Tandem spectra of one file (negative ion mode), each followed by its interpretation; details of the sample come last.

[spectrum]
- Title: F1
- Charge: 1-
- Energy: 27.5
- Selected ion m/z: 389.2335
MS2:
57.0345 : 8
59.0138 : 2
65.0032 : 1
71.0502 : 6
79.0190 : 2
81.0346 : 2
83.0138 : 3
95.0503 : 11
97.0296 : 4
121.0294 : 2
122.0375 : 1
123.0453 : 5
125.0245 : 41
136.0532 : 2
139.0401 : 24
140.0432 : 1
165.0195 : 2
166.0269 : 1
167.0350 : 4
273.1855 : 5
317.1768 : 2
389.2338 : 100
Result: Likely formula C23H34O5 ([M-H]-, ion C23H33O5-).
Annotated peaks: 57.0345: C3H5O- | 59.0138: C2H3O2- | 71.0502: C4H7O- | 79.0190: C5H3O- | 81.0346: C5H5O- | 83.0138: C4H3O2- | 95.0503: C6H7O- | 97.0296: C5H5O2- | 121.0294: C7H5O2- | 123.0453: C7H7O2- | 125.0245: C6H5O3- | 139.0401: C7H7O3- | 165.0195: C8H5O4- | 167.0350: C8H7O4- | 273.1855: C18H25O2- | 317.1768: C19H25O4- (loss of C4H8O) | 389.2338: C23H33O5- precursor

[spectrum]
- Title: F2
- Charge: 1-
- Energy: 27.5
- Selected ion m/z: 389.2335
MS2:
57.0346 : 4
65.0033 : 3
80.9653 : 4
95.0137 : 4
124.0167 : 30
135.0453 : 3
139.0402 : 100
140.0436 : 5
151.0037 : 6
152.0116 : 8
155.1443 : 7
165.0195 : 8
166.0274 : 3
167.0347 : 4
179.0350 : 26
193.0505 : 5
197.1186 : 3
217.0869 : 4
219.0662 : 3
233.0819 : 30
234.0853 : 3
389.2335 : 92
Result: Likely formula C23H34O5 ([M-H]-, ion C23H33O5-).
Annotated peaks: 57.0346: C3H5O- | 95.0137: C5H3O2- | 124.0167: C6H4O3-• | 139.0402: C7H7O3- | 155.1443: C10H19O- | 165.0195: C8H5O4- | 179.0350: C9H7O4- | 193.0505: C10H9O4- | 233.0819: C13H13O4- | 389.2335: C23H33O5- precursor

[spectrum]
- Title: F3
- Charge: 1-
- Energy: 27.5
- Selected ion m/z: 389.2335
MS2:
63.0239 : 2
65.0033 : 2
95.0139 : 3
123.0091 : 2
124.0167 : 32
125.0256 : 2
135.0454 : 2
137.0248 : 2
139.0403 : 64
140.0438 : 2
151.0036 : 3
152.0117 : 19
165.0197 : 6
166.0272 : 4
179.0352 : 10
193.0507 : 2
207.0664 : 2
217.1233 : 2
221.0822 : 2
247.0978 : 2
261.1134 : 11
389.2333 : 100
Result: Likely formula C23H34O5 ([M-H]-, ion C23H33O5-).
Annotated peaks: 95.0139: C5H3O2- | 124.0167: C6H4O3-• | 139.0403: C7H7O3- | 152.0117: C7H4O4-• | 165.0197: C8H5O4- | 179.0352: C9H7O4- | 261.1134: C15H17O4- | 389.2333: C23H33O5- precursor

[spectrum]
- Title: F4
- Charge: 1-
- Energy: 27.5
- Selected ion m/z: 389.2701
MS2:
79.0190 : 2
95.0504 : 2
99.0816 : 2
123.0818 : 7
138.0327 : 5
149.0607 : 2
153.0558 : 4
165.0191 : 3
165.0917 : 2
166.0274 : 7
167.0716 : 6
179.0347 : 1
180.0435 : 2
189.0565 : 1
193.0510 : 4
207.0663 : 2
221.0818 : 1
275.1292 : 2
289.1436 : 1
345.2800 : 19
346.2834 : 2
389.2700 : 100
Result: Likely formula C24H38O4 ([M-H]-, ion C24H37O4-).
Annotated peaks: 79.0190: C5H3O- | 95.0504: C6H7O- | 99.0816: C6H11O- | 123.0818: C8H11O- | 138.0327: C7H6O3-• | 149.0607: C9H9O2- | 153.0558: C8H9O3- | 165.0191: C8H5O4- | 165.0917: C10H13O2- | 166.0274: C8H6O4-• | 167.0716: C9H11O3- | 179.0347: C9H7O4- | 180.0435: C9H8O4-• | 189.0565: C11H9O3- | 193.0510: C10H9O4- | 207.0663: C11H11O4- | 221.0818: C12H13O4- | 275.1292: C16H19O4- | 345.2800: C23H37O2- (loss of CO2) | 389.2700: C24H37O4- precursor

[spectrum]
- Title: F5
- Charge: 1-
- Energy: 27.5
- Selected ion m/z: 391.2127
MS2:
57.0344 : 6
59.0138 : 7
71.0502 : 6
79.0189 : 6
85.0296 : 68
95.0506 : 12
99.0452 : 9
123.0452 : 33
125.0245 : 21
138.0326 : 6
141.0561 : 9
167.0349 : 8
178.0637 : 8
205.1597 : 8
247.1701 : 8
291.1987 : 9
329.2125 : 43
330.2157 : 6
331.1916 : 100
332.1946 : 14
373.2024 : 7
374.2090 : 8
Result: Composition C22H31O6-; not identified further.
Annotated peaks: 57.0344: C3H5O- | 59.0138: C2H3O2- | 71.0502: C4H7O- | 79.0189: C5H3O- | 85.0296: C4H5O2- | 95.0506: C6H7O- | 99.0452: C5H7O2- | 123.0452: C7H7O2- | 125.0245: C6H5O3- | 141.0561: C7H9O3- | 167.0349: C8H7O4- | 205.1597: C14H21O- | 247.1701: C16H23O2- | 329.2125: C21H29O3- (loss of CH2O3) | 331.1916: C20H27O4- (loss of C2H4O2) | 373.2024: C22H29O5- (loss of H2O)

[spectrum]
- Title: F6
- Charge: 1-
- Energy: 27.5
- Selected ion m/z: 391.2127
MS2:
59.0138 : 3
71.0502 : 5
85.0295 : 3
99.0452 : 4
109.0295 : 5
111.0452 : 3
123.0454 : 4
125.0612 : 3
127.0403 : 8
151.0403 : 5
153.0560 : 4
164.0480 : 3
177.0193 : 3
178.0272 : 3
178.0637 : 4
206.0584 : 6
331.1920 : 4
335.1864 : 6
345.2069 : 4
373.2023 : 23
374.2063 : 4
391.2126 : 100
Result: Composition C22H31O6-; not identified further.
Annotated peaks: 59.0138: C2H3O2- | 71.0502: C4H7O- | 85.0295: C4H5O2- | 99.0452: C5H7O2- | 109.0295: C6H5O2- | 111.0452: C6H7O2- | 123.0454: C7H7O2- | 125.0612: C7H9O2- | 127.0403: C6H7O3- | 151.0403: C8H7O3- | 153.0560: C8H9O3- | 164.0480: C9H8O3-• | 177.0193: C9H5O4- | 178.0272: C9H6O4-• | 178.0637: C10H10O3-• | 206.0584: C11H10O4-• | 331.1920: C20H27O4- (loss of C2H4O2) | 335.1864: C19H27O5- (loss of C3H4O) | 345.2069: C21H29O4- (loss of CH2O2) | 373.2023: C22H29O5- (loss of H2O) | 391.2126: C22H31O6- precursor

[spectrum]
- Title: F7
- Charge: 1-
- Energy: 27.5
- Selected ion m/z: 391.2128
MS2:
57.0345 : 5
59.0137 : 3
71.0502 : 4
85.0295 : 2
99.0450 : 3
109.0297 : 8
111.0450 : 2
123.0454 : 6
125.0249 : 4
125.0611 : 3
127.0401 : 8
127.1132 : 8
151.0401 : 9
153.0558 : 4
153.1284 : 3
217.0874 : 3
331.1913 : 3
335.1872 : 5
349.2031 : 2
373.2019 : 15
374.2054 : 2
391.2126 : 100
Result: Composition C22H31O6-; not identified further.
Annotated peaks: 57.0345: C3H5O- | 59.0137: C2H3O2- | 71.0502: C4H7O- | 85.0295: C4H5O2- | 99.0450: C5H7O2- | 109.0297: C6H5O2- | 111.0450: C6H7O2- | 123.0454: C7H7O2- | 125.0249: C6H5O3- | 125.0611: C7H9O2- | 127.0401: C6H7O3- | 127.1132: C8H15O- | 151.0401: C8H7O3- | 153.0558: C8H9O3- | 153.1284: C10H17O- | 217.0874: C13H13O3- | 331.1913: C20H27O4- (loss of C2H4O2) | 335.1872: C19H27O5- (loss of C3H4O) | 349.2031: C20H29O5- (loss of C2H2O) | 373.2019: C22H29O5- (loss of H2O) | 391.2126: C22H31O6- precursor

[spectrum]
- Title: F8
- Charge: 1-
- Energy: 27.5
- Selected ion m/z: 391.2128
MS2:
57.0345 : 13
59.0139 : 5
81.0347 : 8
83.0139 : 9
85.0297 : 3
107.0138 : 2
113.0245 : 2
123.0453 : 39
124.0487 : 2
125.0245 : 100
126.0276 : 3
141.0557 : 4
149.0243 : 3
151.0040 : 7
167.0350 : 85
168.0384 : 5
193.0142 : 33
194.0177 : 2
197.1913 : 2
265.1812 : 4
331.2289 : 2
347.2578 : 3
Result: Composition C22H31O6-; not identified further.
Annotated peaks: 57.0345: C3H5O- | 59.0139: C2H3O2- | 81.0347: C5H5O- | 83.0139: C4H3O2- | 123.0453: C7H7O2- | 125.0245: C6H5O3- | 167.0350: C8H7O4- | 193.0142: C9H5O5-

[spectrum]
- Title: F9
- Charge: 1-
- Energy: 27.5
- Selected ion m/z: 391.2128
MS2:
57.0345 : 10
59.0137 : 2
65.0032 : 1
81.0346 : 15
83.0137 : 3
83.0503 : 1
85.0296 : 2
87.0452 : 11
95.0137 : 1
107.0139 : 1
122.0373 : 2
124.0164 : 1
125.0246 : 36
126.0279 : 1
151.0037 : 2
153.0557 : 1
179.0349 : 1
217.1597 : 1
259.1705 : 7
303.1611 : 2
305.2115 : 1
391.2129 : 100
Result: Composition C22H31O6-; not identified further.
Annotated peaks: 57.0345: C3H5O- | 59.0137: C2H3O2- | 81.0346: C5H5O- | 83.0137: C4H3O2- | 85.0296: C4H5O2- | 87.0452: C4H7O2- | 125.0246: C6H5O3- | 217.1597: C15H21O- | 259.1705: C17H23O2- | 303.1611: C18H23O4- (loss of C4H8O2) | 391.2129: C22H31O6- precursor

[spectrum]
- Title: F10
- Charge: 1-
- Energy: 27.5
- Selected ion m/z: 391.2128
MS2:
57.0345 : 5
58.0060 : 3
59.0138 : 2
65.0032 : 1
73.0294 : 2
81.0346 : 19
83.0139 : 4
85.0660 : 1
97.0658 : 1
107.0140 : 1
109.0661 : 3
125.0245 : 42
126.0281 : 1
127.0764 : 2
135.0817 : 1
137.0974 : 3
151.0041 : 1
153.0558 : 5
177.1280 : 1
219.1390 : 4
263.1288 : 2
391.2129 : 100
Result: Composition C22H31O6-; not identified further.
Annotated peaks: 57.0345: C3H5O- | 59.0138: C2H3O2- | 73.0294: C3H5O2- | 81.0346: C5H5O- | 83.0139: C4H3O2- | 109.0661: C7H9O- | 125.0245: C6H5O3- | 127.0764: C7H11O2- | 137.0974: C9H13O- | 153.0558: C8H9O3- | 219.1390: C14H19O2- | 263.1288: C15H19O4- | 391.2129: C22H31O6- precursor

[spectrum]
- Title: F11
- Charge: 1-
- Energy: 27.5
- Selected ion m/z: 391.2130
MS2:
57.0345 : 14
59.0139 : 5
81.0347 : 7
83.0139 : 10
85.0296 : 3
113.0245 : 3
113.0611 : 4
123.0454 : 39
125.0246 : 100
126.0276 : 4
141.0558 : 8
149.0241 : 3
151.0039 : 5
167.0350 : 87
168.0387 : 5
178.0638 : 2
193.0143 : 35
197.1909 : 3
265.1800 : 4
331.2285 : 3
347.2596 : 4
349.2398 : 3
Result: Composition C22H31O6-; not identified further.
Annotated peaks: 57.0345: C3H5O- | 59.0139: C2H3O2- | 81.0347: C5H5O- | 83.0139: C4H3O2- | 123.0454: C7H7O2- | 125.0246: C6H5O3- | 141.0558: C7H9O3- | 167.0350: C8H7O4- | 193.0143: C9H5O5-

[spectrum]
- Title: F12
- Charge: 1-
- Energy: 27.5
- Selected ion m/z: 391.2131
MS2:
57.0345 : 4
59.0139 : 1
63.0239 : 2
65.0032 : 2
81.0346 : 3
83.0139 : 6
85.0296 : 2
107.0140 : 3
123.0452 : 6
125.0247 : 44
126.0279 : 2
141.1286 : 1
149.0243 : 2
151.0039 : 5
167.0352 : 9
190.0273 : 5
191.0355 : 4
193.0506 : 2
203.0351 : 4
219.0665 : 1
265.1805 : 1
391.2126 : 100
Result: Composition C22H31O6-; not identified further.
Annotated peaks: 57.0345: C3H5O- | 63.0239: C5H3- | 81.0346: C5H5O- | 83.0139: C4H3O2- | 123.0452: C7H7O2- | 125.0247: C6H5O3- | 167.0352: C8H7O4- | 190.0273: C10H6O4-• | 191.0355: C10H7O4- | 193.0506: C10H9O4- | 203.0351: C11H7O4- | 391.2126: C22H31O6- precursor

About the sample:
Organism listed for the study: Syzygium hancei
Mass spectrometer: Q Exactive
Title: Reference metabolome of Syzygium hancei, several tissues, redundant spectra removed
